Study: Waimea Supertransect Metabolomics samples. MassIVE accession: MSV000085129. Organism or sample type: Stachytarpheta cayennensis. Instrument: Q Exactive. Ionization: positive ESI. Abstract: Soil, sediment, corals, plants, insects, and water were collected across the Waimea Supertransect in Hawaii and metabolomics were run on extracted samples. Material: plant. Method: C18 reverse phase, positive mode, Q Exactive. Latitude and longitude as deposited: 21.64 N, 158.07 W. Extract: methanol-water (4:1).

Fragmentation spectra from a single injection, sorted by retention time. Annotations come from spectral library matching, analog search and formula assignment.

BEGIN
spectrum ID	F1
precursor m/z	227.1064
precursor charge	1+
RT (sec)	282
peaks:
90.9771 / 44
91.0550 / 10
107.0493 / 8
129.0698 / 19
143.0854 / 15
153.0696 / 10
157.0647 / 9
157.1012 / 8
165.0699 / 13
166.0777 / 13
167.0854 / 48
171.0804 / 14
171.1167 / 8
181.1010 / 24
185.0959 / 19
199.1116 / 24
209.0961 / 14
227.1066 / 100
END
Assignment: The ion is C15H15O2+. (p = 1.00).
Fragment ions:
  91.0550 C7H7+
  107.0493 C7H7O+
  129.0698 C10H9+ (C5H6O2 lost)
  143.0854 C11H11+ (C4H4O2 lost)
  153.0696 C12H9+ (C3H6O2 lost)
  157.0647 C11H9O+ (C4H6O lost)
  157.1012 C12H13+ (C3H2O2 lost)
  165.0699 C13H9+ (C2H6O2 lost)
  166.0777 C13H10+•
  167.0854 C13H11+ (C2H4O2 lost)
  171.0804 C12H11O+ (C3H4O lost)
  171.1167 C13H15+ (C2O2 lost)
  181.1010 C14H13+ (CH2O2 lost)
  185.0959 C13H13O+ (C2H2O lost)
  199.1116 C14H15O+ (CO lost)
  209.0961 C15H13O+ (H2O lost)
  227.1066 precursor

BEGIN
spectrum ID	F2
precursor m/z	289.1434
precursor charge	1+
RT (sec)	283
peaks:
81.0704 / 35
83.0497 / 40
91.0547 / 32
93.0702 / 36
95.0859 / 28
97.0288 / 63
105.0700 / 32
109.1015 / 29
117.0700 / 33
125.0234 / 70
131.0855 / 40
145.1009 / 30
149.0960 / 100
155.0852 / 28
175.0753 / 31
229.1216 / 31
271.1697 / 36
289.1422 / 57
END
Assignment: The ion is C17H21O4+. (p = 1.00).
Fragment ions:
  81.0704 C6H9+
  83.0497 C5H7O+
  91.0547 C7H7+
  93.0702 C7H9+
  95.0859 C7H11+
  97.0288 C5H5O2+
  105.0700 C8H9+
  109.1015 C8H13+
  117.0700 C9H9+
  125.0234 C6H5O3+
  131.0855 C10H11+
  145.1009 C11H13+
  149.0960 C10H13O+
  155.0852 C12H11+
  175.0753 C11H11O2+
  229.1216 C15H17O2+ (C2H4O2 lost)
  289.1422 precursor

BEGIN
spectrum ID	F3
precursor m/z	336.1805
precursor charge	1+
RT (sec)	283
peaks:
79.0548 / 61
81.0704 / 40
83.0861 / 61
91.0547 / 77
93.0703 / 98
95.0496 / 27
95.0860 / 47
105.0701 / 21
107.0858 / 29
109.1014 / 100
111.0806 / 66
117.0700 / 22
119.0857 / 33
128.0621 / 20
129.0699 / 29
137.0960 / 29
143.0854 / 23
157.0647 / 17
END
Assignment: Ion C18H26NO5+, likely [M+NH4]+ of C18H22O5; structure open. (p = 0.94).
Fragment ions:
  79.0548 C6H7+
  81.0704 C6H9+
  83.0861 C6H11+
  91.0547 C7H7+
  93.0703 C7H9+
  95.0496 C6H7O+
  95.0860 C7H11+
  105.0701 C8H9+
  107.0858 C8H11+
  109.1014 C8H13+
  111.0806 C7H11O+
  117.0700 C9H9+
  119.0857 C9H11+
  128.0621 C10H8+•
  129.0699 C10H9+
  137.0960 C9H13O+
  143.0854 C11H11+
  157.0647 C11H9O+

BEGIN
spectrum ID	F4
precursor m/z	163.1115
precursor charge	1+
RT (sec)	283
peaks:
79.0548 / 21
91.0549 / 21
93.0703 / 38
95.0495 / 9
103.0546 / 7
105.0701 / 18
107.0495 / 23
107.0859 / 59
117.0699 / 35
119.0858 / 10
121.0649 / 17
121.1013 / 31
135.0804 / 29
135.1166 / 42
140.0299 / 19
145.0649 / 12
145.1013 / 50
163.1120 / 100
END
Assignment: The ion is C11H15O+. (p = 1.00).
Fragment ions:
  79.0548 C6H7+ (C5H8O lost)
  91.0549 C7H7+ (C4H8O lost)
  93.0703 C7H9+ (C4H6O lost)
  95.0495 C6H7O+ (C5H8 lost)
  103.0546 C8H7+ (C3H8O lost)
  105.0701 C8H9+ (C3H6O lost)
  107.0495 C7H7O+ (C4H8 lost)
  107.0859 C8H11+ (C3H4O lost)
  117.0699 C9H9+ (C2H6O lost)
  119.0858 C9H11+ (C2H4O lost)
  121.0649 C8H9O+ (C3H6 lost)
  121.1013 C9H13+ (C2H2O lost)
  135.0804 C9H11O+ (C2H4 lost)
  135.1166 C10H15+ (CO lost)
  145.1013 C11H13+ (H2O lost)
  163.1120 precursor

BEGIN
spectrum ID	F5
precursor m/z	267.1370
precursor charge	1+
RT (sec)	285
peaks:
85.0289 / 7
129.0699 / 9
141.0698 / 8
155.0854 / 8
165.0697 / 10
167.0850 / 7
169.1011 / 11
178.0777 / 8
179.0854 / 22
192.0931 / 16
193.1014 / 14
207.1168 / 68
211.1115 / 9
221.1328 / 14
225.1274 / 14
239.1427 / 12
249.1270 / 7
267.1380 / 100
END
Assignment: The ion is C18H19O2+. (p = 1.00).
Possible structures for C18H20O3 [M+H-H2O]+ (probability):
  Allogibberic acid, C=C1CC23CC1(O)CCC2c1cccc(C)c1C3C(=O)O, p=0.11
  not listed, p=0.89
Fragment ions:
  85.0289 C4H5O2+
  129.0699 C10H9+
  141.0698 C11H9+
  155.0854 C12H11+
  165.0697 C13H9+
  167.0850 C13H11+
  169.1011 C13H13+ (C5H6O2 lost)
  178.0777 C14H10+•
  179.0854 C14H11+ (C4H8O2 lost)
  192.0931 C15H12+•
  193.1014 C15H13+ (C3H6O2 lost)
  207.1168 C16H15+ (C2H4O2 lost)
  211.1115 C15H15O+ (C3H4O lost)
  221.1328 C17H17+ (CH2O2 lost)
  225.1274 C16H17O+ (C2H2O lost)
  239.1427 C17H19O+ (CO lost)
  249.1270 C18H17O+ (H2O lost)
  267.1380 precursor

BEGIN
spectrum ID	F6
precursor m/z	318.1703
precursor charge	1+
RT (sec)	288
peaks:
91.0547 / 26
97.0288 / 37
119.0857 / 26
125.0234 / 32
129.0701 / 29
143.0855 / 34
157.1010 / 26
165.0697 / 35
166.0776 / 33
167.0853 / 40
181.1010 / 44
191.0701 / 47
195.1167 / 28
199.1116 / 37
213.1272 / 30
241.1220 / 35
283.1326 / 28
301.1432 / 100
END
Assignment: Ion formula probably C18H24NO4+. This ion alone may not settle the call. (p = 0.86).
Fragment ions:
  91.0547 C7H7+
  97.0288 C5H5O2+
  119.0857 C9H11+
  125.0234 C6H5O3+
  129.0701 C10H9+
  143.0855 C11H11+
  157.1010 C12H13+
  165.0697 C13H9+
  166.0776 C13H10+•
  167.0853 C13H11+
  181.1010 C14H13+
  191.0701 C11H11O3+
  195.1167 C15H15+
  199.1116 C14H15O+
  213.1272 C15H17O+
  241.1220 C16H17O2+ (C2H7NO2 lost)
  283.1326 C18H19O3+ (H2O + NH3 lost)
  301.1432 C18H21O4+ (NH3 lost)

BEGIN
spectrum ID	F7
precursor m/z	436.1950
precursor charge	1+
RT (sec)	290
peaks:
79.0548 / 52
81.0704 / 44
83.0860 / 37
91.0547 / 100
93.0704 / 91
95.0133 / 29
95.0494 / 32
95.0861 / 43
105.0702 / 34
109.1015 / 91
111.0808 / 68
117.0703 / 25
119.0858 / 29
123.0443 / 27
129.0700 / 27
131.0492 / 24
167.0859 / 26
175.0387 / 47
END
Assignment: Ion C22H30NO8+, likely [M+NH4]+ of C22H26O8; structure open. (p = 0.99).
Fragment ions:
  79.0548 C6H7+
  81.0704 C6H9+
  83.0860 C6H11+
  91.0547 C7H7+
  93.0704 C7H9+
  95.0133 C5H3O2+
  95.0494 C6H7O+
  95.0861 C7H11+
  105.0702 C8H9+
  109.1015 C8H13+
  111.0808 C7H11O+
  117.0703 C9H9+
  119.0858 C9H11+
  123.0443 C7H7O2+
  129.0700 C10H9+
  131.0492 C9H7O+
  167.0859 C13H11+
  175.0387 C10H7O3+

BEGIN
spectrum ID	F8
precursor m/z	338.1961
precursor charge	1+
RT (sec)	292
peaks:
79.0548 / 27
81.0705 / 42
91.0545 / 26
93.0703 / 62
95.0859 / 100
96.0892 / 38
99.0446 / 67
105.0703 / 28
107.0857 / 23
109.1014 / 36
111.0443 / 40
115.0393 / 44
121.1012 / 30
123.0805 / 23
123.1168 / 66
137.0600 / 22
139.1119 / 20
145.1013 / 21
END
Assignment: Ion formula probably C18H28NO5+. (p = 0.83).
Fragment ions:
  79.0548 C6H7+
  81.0705 C6H9+
  91.0545 C7H7+
  93.0703 C7H9+
  95.0859 C7H11+
  99.0446 C5H7O2+
  105.0703 C8H9+
  107.0857 C8H11+
  109.1014 C8H13+
  111.0443 C6H7O2+
  115.0393 C5H7O3+
  121.1012 C9H13+
  123.0805 C8H11O+
  123.1168 C9H15+
  137.0600 C8H9O2+
  139.1119 C9H15O+
  145.1013 C11H13+

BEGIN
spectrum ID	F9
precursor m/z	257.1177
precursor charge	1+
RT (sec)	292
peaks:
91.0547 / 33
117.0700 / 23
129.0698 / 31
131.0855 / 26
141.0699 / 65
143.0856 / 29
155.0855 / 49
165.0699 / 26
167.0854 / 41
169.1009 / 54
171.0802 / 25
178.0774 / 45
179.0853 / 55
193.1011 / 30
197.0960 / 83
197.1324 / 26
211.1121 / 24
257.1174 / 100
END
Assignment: The ion is C16H17O3+. (p = 1.00).
Fragment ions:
  91.0547 C7H7+
  117.0700 C9H9+
  129.0698 C10H9+
  131.0855 C10H11+
  141.0699 C11H9+
  143.0856 C11H11+
  155.0855 C12H11+
  165.0699 C13H9+ (C3H8O3 lost)
  167.0854 C13H11+ (C3H6O3 lost)
  169.1009 C13H13+ (C3H4O3 lost)
  171.0802 C12H11O+ (C4H6O2 lost)
  178.0774 C14H10+•
  179.0853 C14H11+ (C2H6O3 lost)
  193.1011 C15H13+ (CH2O2 + H2O lost)
  197.0960 C14H13O+ (C2H4O2 lost)
  211.1121 C15H15O+ (CH2O2 lost)
  257.1174 precursor

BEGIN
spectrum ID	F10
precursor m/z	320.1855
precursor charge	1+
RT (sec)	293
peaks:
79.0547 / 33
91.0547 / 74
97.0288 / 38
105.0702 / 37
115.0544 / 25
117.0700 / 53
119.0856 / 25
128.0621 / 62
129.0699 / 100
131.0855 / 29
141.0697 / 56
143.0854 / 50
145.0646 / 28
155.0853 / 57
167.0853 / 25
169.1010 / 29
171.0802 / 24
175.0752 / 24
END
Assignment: Ion formula probably C18H26NO4+. (p = 0.50).
Fragment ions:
  79.0547 C6H7+
  91.0547 C7H7+
  97.0288 C5H5O2+
  105.0702 C8H9+
  115.0544 C9H7+
  117.0700 C9H9+
  119.0856 C9H11+
  128.0621 C10H8+•
  129.0699 C10H9+
  131.0855 C10H11+
  141.0697 C11H9+
  143.0854 C11H11+
  145.0646 C10H9O+
  155.0853 C12H11+
  167.0853 C13H11+
  169.1010 C13H13+
  171.0802 C12H11O+
  175.0752 C11H11O2+

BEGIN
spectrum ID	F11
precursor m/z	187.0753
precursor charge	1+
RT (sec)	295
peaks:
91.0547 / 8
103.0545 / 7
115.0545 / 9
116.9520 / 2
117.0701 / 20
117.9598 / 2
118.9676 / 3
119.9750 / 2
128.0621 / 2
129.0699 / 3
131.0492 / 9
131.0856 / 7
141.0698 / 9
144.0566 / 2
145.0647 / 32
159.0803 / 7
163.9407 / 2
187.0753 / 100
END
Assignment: The ion is C12H11O2+. (p = 1.00).
Fragment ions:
  91.0547 C7H7+ (C5H4O2 lost)
  103.0545 C8H7+ (C4H4O2 lost)
  115.0545 C9H7+ (C3H4O2 lost)
  117.0701 C9H9+ (C3H2O2 lost)
  129.0699 C10H9+ (C2H2O2 lost)
  131.0492 C9H7O+ (C3H4O lost)
  131.0856 C10H11+ (C2O2 lost)
  141.0698 C11H9+ (CH2O2 lost)
  145.0647 C10H9O+ (C2H2O lost)
  159.0803 C11H11O+ (CO lost)
  187.0753 precursor

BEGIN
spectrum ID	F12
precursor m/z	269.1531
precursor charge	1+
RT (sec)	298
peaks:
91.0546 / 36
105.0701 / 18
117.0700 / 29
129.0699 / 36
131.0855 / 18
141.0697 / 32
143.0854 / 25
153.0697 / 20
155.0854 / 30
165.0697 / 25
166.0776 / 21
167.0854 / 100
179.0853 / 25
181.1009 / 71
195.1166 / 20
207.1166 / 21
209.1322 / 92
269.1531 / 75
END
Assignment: The ion is C18H21O2+. (p = 1.00).
Fragment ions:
  91.0546 C7H7+
  105.0701 C8H9+
  117.0700 C9H9+
  129.0699 C10H9+
  131.0855 C10H11+
  141.0697 C11H9+
  143.0854 C11H11+
  153.0697 C12H9+
  155.0854 C12H11+
  165.0697 C13H9+
  166.0776 C13H10+•
  167.0854 C13H11+
  179.0853 C14H11+ (C4H10O2 lost)
  181.1009 C14H13+ (C4H8O2 lost)
  195.1166 C15H15+ (C3H6O2 lost)
  207.1166 C16H15+ (C2H6O2 lost)
  209.1322 C16H17+ (C2H4O2 lost)
  269.1531 precursor

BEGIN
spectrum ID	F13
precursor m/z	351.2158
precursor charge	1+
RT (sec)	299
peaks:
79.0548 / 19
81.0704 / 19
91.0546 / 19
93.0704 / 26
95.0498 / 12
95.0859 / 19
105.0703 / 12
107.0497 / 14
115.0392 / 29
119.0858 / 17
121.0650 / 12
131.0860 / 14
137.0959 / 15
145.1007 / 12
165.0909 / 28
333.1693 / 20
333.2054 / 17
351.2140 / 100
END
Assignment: Unknown.

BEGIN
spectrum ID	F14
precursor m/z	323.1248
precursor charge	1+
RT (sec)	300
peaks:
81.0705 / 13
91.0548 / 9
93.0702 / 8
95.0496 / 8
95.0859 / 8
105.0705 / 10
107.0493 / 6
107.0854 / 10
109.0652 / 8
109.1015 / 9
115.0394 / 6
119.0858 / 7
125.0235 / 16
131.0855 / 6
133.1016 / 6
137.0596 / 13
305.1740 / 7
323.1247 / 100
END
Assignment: The ion is C18H20NaO4+. This ion alone may not settle the call. (p = 0.98).
Fragment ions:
  81.0705 C6H9+
  91.0548 C7H7+
  93.0702 C7H9+
  95.0496 C6H7O+
  95.0859 C7H11+
  105.0705 C8H9+
  107.0493 C7H7O+
  107.0854 C8H11+
  109.0652 C7H9O+
  109.1015 C8H13+
  115.0394 C5H7O3+
  119.0858 C9H11+
  125.0235 C6H5O3+
  131.0855 C10H11+
  133.1016 C10H13+
  137.0596 C8H9O2+
  323.1247 precursor

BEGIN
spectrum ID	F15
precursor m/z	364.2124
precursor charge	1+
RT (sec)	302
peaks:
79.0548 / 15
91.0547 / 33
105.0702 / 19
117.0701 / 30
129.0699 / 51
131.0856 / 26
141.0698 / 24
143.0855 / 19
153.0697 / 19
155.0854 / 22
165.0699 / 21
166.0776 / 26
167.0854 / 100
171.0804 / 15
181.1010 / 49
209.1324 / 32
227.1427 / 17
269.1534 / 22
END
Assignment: Ion C20H30NO5+, likely [M+NH4]+ of C20H26O5; structure open. (p = 0.95).
Fragment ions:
  79.0548 C6H7+
  91.0547 C7H7+
  105.0702 C8H9+
  117.0701 C9H9+
  129.0699 C10H9+
  131.0856 C10H11+
  141.0698 C11H9+
  143.0855 C11H11+
  153.0697 C12H9+
  155.0854 C12H11+
  165.0699 C13H9+
  166.0776 C13H10+•
  167.0854 C13H11+
  171.0804 C12H11O+
  181.1010 C14H13+
  227.1427 C16H19O+
  269.1534 C18H21O2+ (C2H9NO3 lost)

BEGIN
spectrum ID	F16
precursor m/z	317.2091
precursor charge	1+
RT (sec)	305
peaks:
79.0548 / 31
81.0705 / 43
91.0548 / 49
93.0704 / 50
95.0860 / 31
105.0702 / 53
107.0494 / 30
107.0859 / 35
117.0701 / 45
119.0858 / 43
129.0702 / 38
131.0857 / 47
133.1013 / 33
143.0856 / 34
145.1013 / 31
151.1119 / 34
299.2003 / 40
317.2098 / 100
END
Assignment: The ion is C18H30NaO3+. This ion alone may not settle the call. (p = 0.96).
Fragment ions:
  79.0548 C6H7+
  81.0705 C6H9+
  91.0548 C7H7+
  93.0704 C7H9+
  95.0860 C7H11+
  105.0702 C8H9+
  107.0494 C7H7O+
  107.0859 C8H11+
  117.0701 C9H9+
  119.0858 C9H11+
  129.0702 C10H9+
  131.0857 C10H11+
  133.1013 C10H13+
  143.0856 C11H11+
  145.1013 C11H13+
  151.1119 C10H15O+
  299.2003 C18H28NaO2+ (H2O lost)
  317.2098 precursor

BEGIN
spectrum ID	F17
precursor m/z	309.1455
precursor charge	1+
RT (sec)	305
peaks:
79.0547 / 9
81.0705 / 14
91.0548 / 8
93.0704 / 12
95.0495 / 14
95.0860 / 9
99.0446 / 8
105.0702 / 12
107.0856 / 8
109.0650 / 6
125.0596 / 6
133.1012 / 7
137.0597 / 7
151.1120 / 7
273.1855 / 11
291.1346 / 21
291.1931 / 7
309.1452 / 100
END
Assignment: The ion is C18H22NaO3+. This ion alone may not settle the call. (p = 0.96).
Fragment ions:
  79.0547 C6H7+
  81.0705 C6H9+
  91.0548 C7H7+
  93.0704 C7H9+
  95.0495 C6H7O+
  95.0860 C7H11+
  99.0446 C5H7O2+
  105.0702 C8H9+
  107.0856 C8H11+
  109.0650 C7H9O+
  125.0596 C7H9O2+
  133.1012 C10H13+
  137.0597 C8H9O2+
  151.1120 C10H15O+
  291.1346 C18H20NaO2+ (H2O lost)
  309.1452 precursor

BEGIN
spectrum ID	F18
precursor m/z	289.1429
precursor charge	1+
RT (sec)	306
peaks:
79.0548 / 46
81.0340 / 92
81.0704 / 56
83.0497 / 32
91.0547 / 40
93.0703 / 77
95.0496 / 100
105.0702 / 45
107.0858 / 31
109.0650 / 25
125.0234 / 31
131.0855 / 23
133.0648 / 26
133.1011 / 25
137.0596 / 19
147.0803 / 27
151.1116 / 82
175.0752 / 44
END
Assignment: The ion is C17H21O4+. (p = 1.00).
Fragment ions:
  79.0548 C6H7+
  81.0340 C5H5O+
  81.0704 C6H9+
  83.0497 C5H7O+
  91.0547 C7H7+
  93.0703 C7H9+
  95.0496 C6H7O+
  105.0702 C8H9+
  107.0858 C8H11+
  109.0650 C7H9O+
  125.0234 C6H5O3+
  131.0855 C10H11+
  133.0648 C9H9O+
  133.1011 C10H13+
  137.0596 C8H9O2+
  147.0803 C10H11O+
  151.1116 C10H15O+
  175.0752 C11H11O2+

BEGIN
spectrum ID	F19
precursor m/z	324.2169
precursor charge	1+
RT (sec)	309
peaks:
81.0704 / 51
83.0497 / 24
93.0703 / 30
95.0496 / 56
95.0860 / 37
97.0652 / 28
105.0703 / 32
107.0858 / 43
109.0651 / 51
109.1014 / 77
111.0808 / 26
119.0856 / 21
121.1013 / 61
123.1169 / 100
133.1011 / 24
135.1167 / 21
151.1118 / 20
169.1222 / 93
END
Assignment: The ion is C18H30NO4+. (p = 0.99).
Fragment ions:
  81.0704 C6H9+
  83.0497 C5H7O+
  93.0703 C7H9+
  95.0496 C6H7O+
  95.0860 C7H11+
  97.0652 C6H9O+
  105.0703 C8H9+
  107.0858 C8H11+
  109.0651 C7H9O+
  109.1014 C8H13+
  111.0808 C7H11O+
  119.0856 C9H11+
  121.1013 C9H13+
  123.1169 C9H15+
  133.1011 C10H13+
  135.1167 C10H15+
  151.1118 C10H15O+
  169.1222 C10H17O2+

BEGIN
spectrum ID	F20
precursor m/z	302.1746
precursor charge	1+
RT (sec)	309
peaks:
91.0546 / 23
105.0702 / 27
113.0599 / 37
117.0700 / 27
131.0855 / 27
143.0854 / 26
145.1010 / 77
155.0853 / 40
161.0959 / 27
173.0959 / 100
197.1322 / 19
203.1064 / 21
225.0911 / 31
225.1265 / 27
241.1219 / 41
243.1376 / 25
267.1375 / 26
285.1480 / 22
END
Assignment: The ion is C18H24NO3+. (p = 0.99).
Fragment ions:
  91.0546 C7H7+
  105.0702 C8H9+
  113.0599 C6H9O2+
  117.0700 C9H9+
  131.0855 C10H11+
  143.0854 C11H11+
  145.1010 C11H13+
  155.0853 C12H11+
  161.0959 C11H13O+
  173.0959 C12H13O+
  197.1322 C15H17+
  203.1064 C13H15O2+ (C5H9NO lost)
  225.0911 C15H13O2+ (C3H11NO lost)
  225.1265 C16H17O+ (C2H7NO2 lost)
  241.1219 C16H17O2+ (C2H7NO lost)
  243.1376 C16H19O2+ (C2H5NO lost)
  267.1375 C18H19O2+ (H2O + NH3 lost)
  285.1480 C18H21O3+ (NH3 lost)

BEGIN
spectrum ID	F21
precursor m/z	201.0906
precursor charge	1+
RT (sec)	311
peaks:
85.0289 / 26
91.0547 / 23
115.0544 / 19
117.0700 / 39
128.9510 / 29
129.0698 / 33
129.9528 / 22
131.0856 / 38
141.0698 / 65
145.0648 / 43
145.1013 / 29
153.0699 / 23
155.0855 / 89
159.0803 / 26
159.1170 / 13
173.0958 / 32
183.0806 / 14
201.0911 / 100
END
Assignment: The ion is C13H13O2+. (p = 1.00).
Fragment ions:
  85.0289 C4H5O2+
  91.0547 C7H7+
  115.0544 C9H7+ (C4H6O2 lost)
  117.0700 C9H9+ (C4H4O2 lost)
  129.0698 C10H9+ (C3H4O2 lost)
  131.0856 C10H11+ (C3H2O2 lost)
  141.0698 C11H9+ (C2H4O2 lost)
  145.0648 C10H9O+ (C3H4O lost)
  145.1013 C11H13+ (C2O2 lost)
  153.0699 C12H9+ (CH4O2 lost)
  155.0855 C12H11+ (CH2O2 lost)
  159.0803 C11H11O+ (C2H2O lost)
  173.0958 C12H13O+ (CO lost)
  183.0806 C13H11O+ (H2O lost)
  201.0911 precursor

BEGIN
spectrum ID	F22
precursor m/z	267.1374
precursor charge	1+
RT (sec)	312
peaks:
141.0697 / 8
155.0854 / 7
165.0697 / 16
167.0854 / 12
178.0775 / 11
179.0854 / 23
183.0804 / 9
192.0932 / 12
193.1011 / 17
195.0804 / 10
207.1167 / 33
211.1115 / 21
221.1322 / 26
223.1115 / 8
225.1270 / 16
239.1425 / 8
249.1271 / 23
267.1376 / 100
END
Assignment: The ion is C18H19O2+. (p = 1.00) May be an in-source fragment of F20.
Fragment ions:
  141.0697 C11H9+
  155.0854 C12H11+
  165.0697 C13H9+
  167.0854 C13H11+
  178.0775 C14H10+•
  179.0854 C14H11+ (C4H8O2 lost)
  183.0804 C13H11O+ (C5H8O lost)
  192.0932 C15H12+•
  193.1011 C15H13+ (C3H6O2 lost)
  195.0804 C14H11O+ (C4H8O lost)
  207.1167 C16H15+ (C2H4O2 lost)
  211.1115 C15H15O+ (C3H4O lost)
  221.1322 C17H17+ (CH2O2 lost)
  223.1115 C16H15O+ (C2H4O lost)
  225.1270 C16H17O+ (C2H2O lost)
  239.1425 C17H19O+ (CO lost)
  249.1271 C18H17O+ (H2O lost)
  267.1376 precursor

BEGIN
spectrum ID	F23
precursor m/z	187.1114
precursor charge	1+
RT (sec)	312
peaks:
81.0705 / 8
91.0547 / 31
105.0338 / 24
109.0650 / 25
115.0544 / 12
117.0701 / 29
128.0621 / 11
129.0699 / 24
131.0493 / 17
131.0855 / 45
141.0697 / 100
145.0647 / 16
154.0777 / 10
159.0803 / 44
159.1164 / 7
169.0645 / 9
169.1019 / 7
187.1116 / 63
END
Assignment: The ion is C13H15O+. (p = 0.99).
Fragment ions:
  81.0705 C6H9+
  91.0547 C7H7+ (C6H8O lost)
  105.0338 C7H5O+ (C6H10 lost)
  109.0650 C7H9O+ (C6H6 lost)
  115.0544 C9H7+ (C4H8O lost)
  117.0701 C9H9+ (C4H6O lost)
  128.0621 C10H8+•
  129.0699 C10H9+ (C3H6O lost)
  131.0493 C9H7O+ (C4H8 lost)
  131.0855 C10H11+ (C3H4O lost)
  141.0697 C11H9+ (C2H6O lost)
  145.0647 C10H9O+ (C3H6 lost)
  159.0803 C11H11O+ (C2H4 lost)
  159.1164 C12H15+ (CO lost)
  169.1019 C13H13+ (H2O lost)
  187.1116 precursor

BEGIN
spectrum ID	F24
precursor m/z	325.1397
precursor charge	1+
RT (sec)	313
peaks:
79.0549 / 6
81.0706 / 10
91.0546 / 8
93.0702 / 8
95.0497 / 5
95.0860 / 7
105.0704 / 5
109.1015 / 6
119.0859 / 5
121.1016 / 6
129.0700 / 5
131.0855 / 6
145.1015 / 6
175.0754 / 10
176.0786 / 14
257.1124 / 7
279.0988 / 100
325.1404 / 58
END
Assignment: Ion C18H22NaO4+, likely [M+Na]+ of C18H22O4; structure open. (p = 0.92).
Fragment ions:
  79.0549 C6H7+
  81.0706 C6H9+
  91.0546 C7H7+
  93.0702 C7H9+
  95.0497 C6H7O+
  95.0860 C7H11+
  105.0704 C8H9+
  109.1015 C8H13+
  119.0859 C9H11+
  121.1016 C9H13+
  129.0700 C10H9+
  131.0855 C10H11+
  145.1015 C11H13+
  175.0754 C11H11O2+
  279.0988 C16H16NaO3+ (C2H6O lost)
  325.1404 precursor

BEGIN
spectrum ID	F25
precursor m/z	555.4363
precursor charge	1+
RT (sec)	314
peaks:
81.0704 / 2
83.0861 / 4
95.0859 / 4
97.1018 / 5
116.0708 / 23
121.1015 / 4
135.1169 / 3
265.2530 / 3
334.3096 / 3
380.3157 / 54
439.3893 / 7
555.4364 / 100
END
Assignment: The ion is C31H59N2O6+. Likely class: Carboxylic acids and derivatives. (p = 0.93).
Fragment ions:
  81.0704 C6H9+
  83.0861 C6H11+
  95.0859 C7H11+
  97.1018 C7H13+
  116.0708 C5H10NO2+
  121.1015 C9H13+
  135.1169 C10H15+
  265.2530 C18H33O+
  334.3096 C22H40NO+
  380.3157 C23H42NO3+
  439.3893 C26H51N2O3+
  555.4364 precursor

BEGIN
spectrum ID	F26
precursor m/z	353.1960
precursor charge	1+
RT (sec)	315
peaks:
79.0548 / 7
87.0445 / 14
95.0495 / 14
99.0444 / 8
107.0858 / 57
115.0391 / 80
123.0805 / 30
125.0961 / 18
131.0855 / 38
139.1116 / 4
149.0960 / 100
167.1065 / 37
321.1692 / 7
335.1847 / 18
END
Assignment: Ion formula probably C19H29O6+. (p = 0.78).
Fragment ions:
  79.0548 C6H7+
  87.0445 C4H7O2+
  95.0495 C6H7O+
  99.0444 C5H7O2+
  107.0858 C8H11+
  115.0391 C5H7O3+
  123.0805 C8H11O+
  125.0961 C8H13O+
  131.0855 C10H11+
  139.1116 C9H15O+
  149.0960 C10H13O+
  167.1065 C10H15O2+
  321.1692 C18H25O5+ (CH4O lost)
  335.1847 C19H27O5+ (H2O lost)

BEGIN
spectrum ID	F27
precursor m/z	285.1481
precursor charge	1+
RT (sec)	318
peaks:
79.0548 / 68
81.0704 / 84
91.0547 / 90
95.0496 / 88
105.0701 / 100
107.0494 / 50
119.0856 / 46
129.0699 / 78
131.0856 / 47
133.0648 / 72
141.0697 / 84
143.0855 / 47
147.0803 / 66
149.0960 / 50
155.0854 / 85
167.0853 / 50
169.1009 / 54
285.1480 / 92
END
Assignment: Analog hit: trenbolone acetate | CC(=O)OC1CCC2C3CCC4=CC(=O)CCC4=C3C=CC12C | [M+H]+ | delta -28.0313 | -C2H4. Ion C18H21O3+, neutral C18H20O3. Treat the relationship as a lead only.
Fragment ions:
  79.0548 C6H7+
  81.0704 C6H9+
  91.0547 C7H7+
  95.0496 C6H7O+
  105.0701 C8H9+
  107.0494 C7H7O+
  129.0699 C10H9+
  131.0856 C10H11+
  133.0648 C9H9O+
  141.0697 C11H9+
  143.0855 C11H11+
  155.0854 C12H11+
  167.0853 C13H11+
  169.1009 C13H13+
  285.1480 precursor

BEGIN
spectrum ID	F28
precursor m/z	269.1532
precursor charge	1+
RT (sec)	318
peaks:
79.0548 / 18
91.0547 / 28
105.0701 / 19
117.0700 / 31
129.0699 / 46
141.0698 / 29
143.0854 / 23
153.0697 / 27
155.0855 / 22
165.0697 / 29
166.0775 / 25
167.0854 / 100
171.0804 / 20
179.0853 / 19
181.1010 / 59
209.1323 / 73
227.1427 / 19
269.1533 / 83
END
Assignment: The ion is C18H21O2+. (p = 1.00).
Fragment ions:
  79.0548 C6H7+
  91.0547 C7H7+
  105.0701 C8H9+
  117.0700 C9H9+
  129.0699 C10H9+
  141.0698 C11H9+
  143.0854 C11H11+
  153.0697 C12H9+
  155.0855 C12H11+
  165.0697 C13H9+
  166.0775 C13H10+•
  167.0854 C13H11+
  171.0804 C12H11O+ (C6H10O lost)
  179.0853 C14H11+ (C4H10O2 lost)
  181.1010 C14H13+ (C4H8O2 lost)
  209.1323 C16H17+ (C2H4O2 lost)
  227.1427 C16H19O+ (C2H2O lost)
  269.1533 precursor

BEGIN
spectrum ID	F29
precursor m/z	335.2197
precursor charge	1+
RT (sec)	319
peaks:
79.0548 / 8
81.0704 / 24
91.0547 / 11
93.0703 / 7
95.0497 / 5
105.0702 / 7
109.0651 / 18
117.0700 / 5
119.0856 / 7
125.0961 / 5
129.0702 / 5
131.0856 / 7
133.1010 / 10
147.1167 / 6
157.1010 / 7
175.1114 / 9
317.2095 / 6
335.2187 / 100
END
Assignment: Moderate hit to 7-hydroxy-1,4a-dimethyl-9-oxo-7-propan-2-yl-2,3,4,4b,5,6,10,10a-octahydrophenanthrene-1-carboxylic acid, CC(C)C1(O)C=C2C(=O)CC3C(C)(C(=O)O)CCCC3(C)C2CC1; C20H30O4 as [M+H]+. The formula is firmer than the structure.
Fragment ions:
  79.0548 C6H7+
  81.0704 C6H9+
  91.0547 C7H7+
  93.0703 C7H9+
  95.0497 C6H7O+
  105.0702 C8H9+
  109.0651 C7H9O+
  117.0700 C9H9+
  119.0856 C9H11+
  129.0702 C10H9+
  131.0856 C10H11+
  133.1010 C10H13+
  147.1167 C11H15+
  157.1010 C12H13+
  335.2187 precursor
